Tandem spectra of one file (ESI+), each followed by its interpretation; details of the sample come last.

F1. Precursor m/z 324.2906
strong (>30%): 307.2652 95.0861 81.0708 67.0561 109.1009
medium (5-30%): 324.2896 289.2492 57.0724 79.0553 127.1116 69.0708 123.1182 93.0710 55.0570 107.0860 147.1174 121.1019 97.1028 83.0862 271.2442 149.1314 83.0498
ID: The ion is C20H38NO2+. Retention 7.6 min.
Fragment ions: 69.0708 = C5H9+; 79.0553 = C6H7+; 81.0708 = C6H9+; 83.0498 = C5H7O+; 83.0862 = C6H11+; 93.0710 = C7H9+; 95.0861 = C7H11+; 107.0860 = C8H11+; 109.1009 = C8H13+; 121.1019 = C9H13+; 127.1116 = C8H15O+; 147.1174 = C11H15+; 307.2652 = C20H35O2+ (loss of NH3); 324.2896 = C20H38NO2+ precursor

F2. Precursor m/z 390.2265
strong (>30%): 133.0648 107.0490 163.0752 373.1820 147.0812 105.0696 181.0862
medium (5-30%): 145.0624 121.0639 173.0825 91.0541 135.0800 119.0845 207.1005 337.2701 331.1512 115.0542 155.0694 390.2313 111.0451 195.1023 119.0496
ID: The ion is C22H32NO5+. Retention 7.2 min.
Fragment ions: 91.0541 = C7H7+; 105.0696 = C8H9+; 107.0490 = C7H7O+; 111.0451 = C6H7O2+; 115.0542 = C9H7+; 119.0496 = C8H7O+; 121.0639 = C8H9O+; 133.0648 = C9H9O+; 135.0800 = C9H11O+; 147.0812 = C10H11O+; 155.0694 = C8H11O3+; 163.0752 = C10H11O2+; 173.0825 = C11H11NO+•; 181.0862 = C10H13O3+; 195.1023 = C11H15O3+; 207.1005 = C12H15O3+; 390.2313 = C22H32NO5+ precursor

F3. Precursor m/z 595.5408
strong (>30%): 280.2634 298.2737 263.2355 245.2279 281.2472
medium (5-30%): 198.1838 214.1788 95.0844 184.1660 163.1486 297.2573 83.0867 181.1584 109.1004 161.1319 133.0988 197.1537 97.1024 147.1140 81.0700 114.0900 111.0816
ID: The ion is C36H71N2O4+. Retention 7.4 min.
Fragment ions: 81.0700 = C6H9+; 83.0867 = C6H11+; 109.1004 = C8H13+; 111.0816 = C7H11O+; 147.1140 = C6H15N2O2+; 161.1319 = C12H17+; 163.1486 = C12H19+; 181.1584 = C12H21O+; 197.1537 = C12H21O2+; 245.2279 = C18H29+; 263.2355 = C18H31O+; 280.2634 = C18H34NO+; 281.2472 = C18H33O2+; 297.2573 = C22H33+; 298.2737 = C18H36NO2+

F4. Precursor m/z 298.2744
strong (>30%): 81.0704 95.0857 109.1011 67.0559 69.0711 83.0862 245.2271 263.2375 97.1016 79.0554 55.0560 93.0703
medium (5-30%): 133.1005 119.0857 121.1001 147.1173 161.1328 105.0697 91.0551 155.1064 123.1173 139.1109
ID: The ion is C18H36NO2+. Retention 7.6 min.
Fragment ions: 79.0554 = C6H7+; 81.0704 = C6H9+; 83.0862 = C6H11+; 91.0551 = C7H7+; 93.0703 = C7H9+; 95.0857 = C7H11+; 97.1016 = C7H13+; 105.0697 = C8H9+; 109.1011 = C8H13+; 119.0857 = C9H11+; 123.1173 = C9H15+; 133.1005 = C10H13+; 139.1109 = C9H15O+; 147.1173 = C11H15+; 155.1064 = C9H15O2+; 161.1328 = C12H17+; 245.2271 = C18H29+ (loss of 2 H2O + NH3); 263.2375 = C18H31O+ (loss of H2O + NH3)

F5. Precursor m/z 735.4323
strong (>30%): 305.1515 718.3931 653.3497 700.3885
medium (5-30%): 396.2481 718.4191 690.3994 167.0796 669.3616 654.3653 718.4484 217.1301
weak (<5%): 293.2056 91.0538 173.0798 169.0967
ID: Unassigned. Retention 7.8 min.

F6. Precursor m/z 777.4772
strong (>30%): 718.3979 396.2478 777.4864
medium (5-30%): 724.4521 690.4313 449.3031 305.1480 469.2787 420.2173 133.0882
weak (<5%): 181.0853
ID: Unknown. Retention 7.8 min.

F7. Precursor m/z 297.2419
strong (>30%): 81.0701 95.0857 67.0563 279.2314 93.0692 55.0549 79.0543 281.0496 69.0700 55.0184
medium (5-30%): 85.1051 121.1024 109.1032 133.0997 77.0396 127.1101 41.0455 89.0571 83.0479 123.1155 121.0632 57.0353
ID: The ion is C18H33O3+. Retention 7.5 min.
Fragment ions: 55.0184 = C3H3O+; 55.0549 = C4H7+; 69.0700 = C5H9+; 77.0396 = C6H5+; 79.0543 = C6H7+; 81.0701 = C6H9+; 93.0692 = C7H9+; 95.0857 = C7H11+; 121.1024 = C9H13+; 279.2314 = C18H31O2+ (loss of H2O)

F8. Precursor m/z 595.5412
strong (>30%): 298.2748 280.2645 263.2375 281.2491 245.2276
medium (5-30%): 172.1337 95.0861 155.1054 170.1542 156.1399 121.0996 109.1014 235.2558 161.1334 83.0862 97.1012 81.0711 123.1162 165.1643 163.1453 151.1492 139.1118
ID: The ion is C36H71N2O4+. Retention 7.5 min.
Fragment ions: 83.0862 = C6H11+; 95.0861 = C7H11+; 97.1012 = C7H13+; 109.1014 = C8H13+; 123.1162 = C9H15+; 139.1118 = C9H15O+; 151.1492 = C11H19+; 161.1334 = C12H17+; 163.1453 = C7H19N2O2+; 165.1643 = C12H21+; 170.1542 = C10H20NO+; 172.1337 = C9H18NO2+; 245.2276 = C18H29+; 263.2375 = C18H31O+; 280.2645 = C18H34NO+; 281.2491 = C18H33O2+; 298.2748 = C18H36NO2+

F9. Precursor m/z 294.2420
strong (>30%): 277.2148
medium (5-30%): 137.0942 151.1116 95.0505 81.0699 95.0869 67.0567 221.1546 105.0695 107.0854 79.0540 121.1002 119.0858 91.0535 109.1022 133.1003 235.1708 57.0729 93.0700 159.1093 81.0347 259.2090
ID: The ion is C18H32NO2+. Retention 7.8 min.
Fragment ions: 79.0540 = C6H7+; 81.0699 = C6H9+; 91.0535 = C7H7+; 93.0700 = C7H9+; 105.0695 = C8H9+; 107.0854 = C8H11+; 109.1022 = C8H13+; 119.0858 = C9H11+; 133.1003 = C10H13+; 151.1116 = C10H15O+; 221.1546 = C14H21O2+ (loss of C4H11N); 235.1708 = C15H23O2+ (loss of C3H9N); 277.2148 = C18H29O2+ (loss of NH3)

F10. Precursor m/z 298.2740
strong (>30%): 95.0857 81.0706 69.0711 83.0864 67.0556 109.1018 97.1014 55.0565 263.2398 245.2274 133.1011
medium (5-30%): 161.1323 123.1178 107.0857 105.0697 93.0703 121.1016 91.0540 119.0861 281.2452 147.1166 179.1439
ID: The ion is C18H36NO2+. Retention 7.4 min.
Fragment ions: 81.0706 = C6H9+; 83.0864 = C6H11+; 91.0540 = C7H7+; 93.0703 = C7H9+; 95.0857 = C7H11+; 97.1014 = C7H13+; 105.0697 = C8H9+; 107.0857 = C8H11+; 109.1018 = C8H13+; 119.0861 = C9H11+; 121.1016 = C9H13+; 123.1178 = C9H15+; 133.1011 = C10H13+; 147.1166 = C11H15+; 161.1323 = C12H17+; 245.2274 = C18H29+ (loss of 2 H2O + NH3)

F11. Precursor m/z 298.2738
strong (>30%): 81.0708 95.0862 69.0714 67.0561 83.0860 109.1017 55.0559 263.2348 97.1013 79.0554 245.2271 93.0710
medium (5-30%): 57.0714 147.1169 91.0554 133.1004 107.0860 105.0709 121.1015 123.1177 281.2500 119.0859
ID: The ion is C18H36NO2+. Retention 7.4 min.
Fragment ions: 79.0554 = C6H7+; 81.0708 = C6H9+; 83.0860 = C6H11+; 91.0554 = C7H7+; 93.0710 = C7H9+; 95.0862 = C7H11+; 97.1013 = C7H13+; 105.0709 = C8H9+; 107.0860 = C8H11+; 109.1017 = C8H13+; 119.0859 = C9H11+; 121.1015 = C9H13+; 123.1177 = C9H15+; 133.1004 = C10H13+; 147.1169 = C11H15+; 245.2271 = C18H29+ (loss of 2 H2O + NH3)

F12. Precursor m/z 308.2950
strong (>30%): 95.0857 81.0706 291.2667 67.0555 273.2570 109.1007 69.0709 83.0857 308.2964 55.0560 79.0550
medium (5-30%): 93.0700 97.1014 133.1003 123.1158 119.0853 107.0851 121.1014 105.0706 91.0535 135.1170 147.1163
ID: The ion is C20H38NO+. Retention 7.6 min.
Fragment ions: 69.0709 = C5H9+; 79.0550 = C6H7+; 81.0706 = C6H9+; 83.0857 = C6H11+; 91.0535 = C7H7+; 93.0700 = C7H9+; 95.0857 = C7H11+; 97.1014 = C7H13+; 105.0706 = C8H9+; 107.0851 = C8H11+; 109.1007 = C8H13+; 119.0853 = C9H11+; 121.1014 = C9H13+; 133.1003 = C10H13+; 135.1170 = C10H15+; 147.1163 = C11H15+; 273.2570 = C20H33+ (loss of H2O + NH3); 291.2667 = C20H35O+ (loss of NH3); 308.2964 = C20H38NO+ precursor

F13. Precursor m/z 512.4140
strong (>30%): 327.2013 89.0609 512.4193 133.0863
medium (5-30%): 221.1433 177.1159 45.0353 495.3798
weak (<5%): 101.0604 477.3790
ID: C26H58NO8+; most likely C26H54O8 as [M+NH4]+. No structure assigned. Class: Organooxygen compounds. Retention 7.9 min.
Fragment ions: 89.0609 = C4H9O2+; 101.0604 = C5H9O2+; 133.0863 = C6H13O3+; 177.1159 = C11H15NO+•; 327.2013 = C14H31O8+; 512.4193 = C26H58NO8+ precursor
Chance of each structure for C26H54O8 [M+NH4]+: Dodecylheptaglycol, CCCCCCCCCCCCOCCOCCOCCOCCOCCOCCOCCO, p=0.18; CCCCCCCCCCC(C)OCCOCCOCCOCCOCCOCCOCCO (in silico), p=0.07; CCCCCCCC(CCCC)OCCOCCOCCOCCOCCOCCOCCO, p=0.06; none of these, p=0.69

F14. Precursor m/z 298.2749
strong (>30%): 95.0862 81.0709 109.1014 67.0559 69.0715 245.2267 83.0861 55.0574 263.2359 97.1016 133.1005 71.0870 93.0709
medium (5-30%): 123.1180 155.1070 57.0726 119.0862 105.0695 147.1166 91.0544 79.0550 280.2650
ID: The ion is C18H36NO2+. Retention 7.5 min.
Fragment ions: 79.0550 = C6H7+; 81.0709 = C6H9+; 83.0861 = C6H11+; 91.0544 = C7H7+; 93.0709 = C7H9+; 95.0862 = C7H11+; 97.1016 = C7H13+; 105.0695 = C8H9+; 109.1014 = C8H13+; 119.0862 = C9H11+; 123.1180 = C9H15+; 133.1005 = C10H13+; 147.1166 = C11H15+; 155.1070 = C9H15O2+; 245.2267 = C18H29+ (loss of 2 H2O + NH3); 263.2359 = C18H31O+ (loss of H2O + NH3); 280.2650 = C18H34NO+ (loss of H2O)

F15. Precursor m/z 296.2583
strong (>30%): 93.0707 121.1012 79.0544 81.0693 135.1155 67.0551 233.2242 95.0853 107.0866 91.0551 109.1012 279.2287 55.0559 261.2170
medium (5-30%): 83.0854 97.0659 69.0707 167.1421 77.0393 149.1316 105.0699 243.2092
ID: The ion is C18H34NO2+. Retention 7.5 min.
Fragment ions: 67.0551 = C5H7+; 69.0707 = C5H9+; 77.0393 = C6H5+; 79.0544 = C6H7+; 81.0693 = C6H9+; 83.0854 = C6H11+; 91.0551 = C7H7+; 93.0707 = C7H9+; 95.0853 = C7H11+; 97.0659 = C6H9O+; 105.0699 = C8H9+; 107.0866 = C8H11+; 109.1012 = C8H13+; 121.1012 = C9H13+; 149.1316 = C11H17+; 167.1421 = C11H19O+

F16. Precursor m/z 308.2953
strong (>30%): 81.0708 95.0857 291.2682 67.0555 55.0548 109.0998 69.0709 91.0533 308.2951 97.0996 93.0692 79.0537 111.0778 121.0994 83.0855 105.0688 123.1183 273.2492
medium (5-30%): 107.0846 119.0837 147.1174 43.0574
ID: The ion is C20H38NO+. Retention 7.4 min.
Fragment ions: 55.0548 = C4H7+; 69.0709 = C5H9+; 79.0537 = C6H7+; 81.0708 = C6H9+; 83.0855 = C6H11+; 91.0533 = C7H7+; 93.0692 = C7H9+; 95.0857 = C7H11+; 107.0846 = C8H11+; 147.1174 = C11H15+; 291.2682 = C20H35O+ (loss of NH3); 308.2951 = C20H38NO+ precursor

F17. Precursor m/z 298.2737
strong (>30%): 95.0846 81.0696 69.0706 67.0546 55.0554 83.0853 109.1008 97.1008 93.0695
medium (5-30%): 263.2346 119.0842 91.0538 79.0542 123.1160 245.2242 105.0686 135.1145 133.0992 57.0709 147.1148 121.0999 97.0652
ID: The ion is C18H36NO2+. Retention 7.3 min.
Fragment ions: 57.0709 = C4H9+; 67.0546 = C5H7+; 69.0706 = C5H9+; 79.0542 = C6H7+; 81.0696 = C6H9+; 83.0853 = C6H11+; 91.0538 = C7H7+; 93.0695 = C7H9+; 95.0846 = C7H11+; 97.0652 = C6H9O+; 97.1008 = C7H13+; 109.1008 = C8H13+; 123.1160 = C9H15+

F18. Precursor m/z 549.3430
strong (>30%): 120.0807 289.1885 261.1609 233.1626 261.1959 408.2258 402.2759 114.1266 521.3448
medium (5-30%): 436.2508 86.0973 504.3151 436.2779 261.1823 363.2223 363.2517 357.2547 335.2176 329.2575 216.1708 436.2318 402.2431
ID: C32H45N4O4+; most likely C32H44N4O4 as [M+H]+. No structure assigned. Class: Carboxylic acids and derivatives. Retention 7.8 min.
Fragment ions: 86.0973 = C5H12N+; 120.0807 = C8H10N+; 216.1708 = C10H22N3O2+; 261.1609 = C15H21N2O2+; 261.1823 = C12H25N2O4+; 261.1959 = C16H25N2O+; 289.1885 = C12H25N4O4+; 329.2575 = C21H33N2O+; 357.2547 = C22H33N2O2+; 402.2431 = C27H32NO2+; 402.2759 = C23H36N3O3+; 408.2258 = C24H30N3O3+; 436.2779 = C30H34N3+

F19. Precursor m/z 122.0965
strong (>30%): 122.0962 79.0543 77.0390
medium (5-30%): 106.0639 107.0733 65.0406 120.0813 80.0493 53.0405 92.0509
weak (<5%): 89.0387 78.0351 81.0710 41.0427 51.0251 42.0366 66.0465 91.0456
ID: C8H12N+; most likely C8H11N as [M+H]+. No structure assigned. Class: Pyridines and derivatives. Retention 7.3 min.
Fragment ions: 77.0390 = C6H5+ (loss of C2H7N); 79.0543 = C6H7+ (loss of C2H5N); 80.0493 = C5H6N+ (loss of C3H6); 81.0710 = C6H9+ (loss of C2H3N); 107.0733 = C7H9N+•; 122.0962 = C8H12N+ precursor
Chance of each structure for C8H11N [M+H]+: 2,4,6-Trimethylpyridine, Cc1cc(C)nc(C)c1, p=0.28; 2,3,6-trimethylpyridine, Cc1ccc(C)c(C)n1, p=0.06; 2,3,5-Trimethylpyridine, Cc1cnc(C)c(C)c1, p=0.04; none of these, p=0.62

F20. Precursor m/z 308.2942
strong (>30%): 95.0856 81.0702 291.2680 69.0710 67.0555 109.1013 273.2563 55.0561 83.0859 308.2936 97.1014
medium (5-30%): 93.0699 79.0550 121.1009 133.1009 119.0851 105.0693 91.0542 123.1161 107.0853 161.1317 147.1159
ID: The ion is C20H38NO+. Retention 7.4 min.
Fragment ions: 69.0710 = C5H9+; 79.0550 = C6H7+; 81.0702 = C6H9+; 83.0859 = C6H11+; 91.0542 = C7H7+; 93.0699 = C7H9+; 95.0856 = C7H11+; 97.1014 = C7H13+; 105.0693 = C8H9+; 107.0853 = C8H11+; 109.1013 = C8H13+; 119.0851 = C9H11+; 121.1009 = C9H13+; 123.1161 = C9H15+; 133.1009 = C10H13+; 147.1159 = C11H15+; 161.1317 = C12H17+; 273.2563 = C20H33+ (loss of H2O + NH3); 291.2680 = C20H35O+ (loss of NH3); 308.2936 = C20H38NO+ precursor

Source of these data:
Source given for the study: unidentified soil organisms
Mass spectrometer: TripleTOF 5600
Run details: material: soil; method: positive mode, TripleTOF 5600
Data set: Nitrogen deposition soil samples
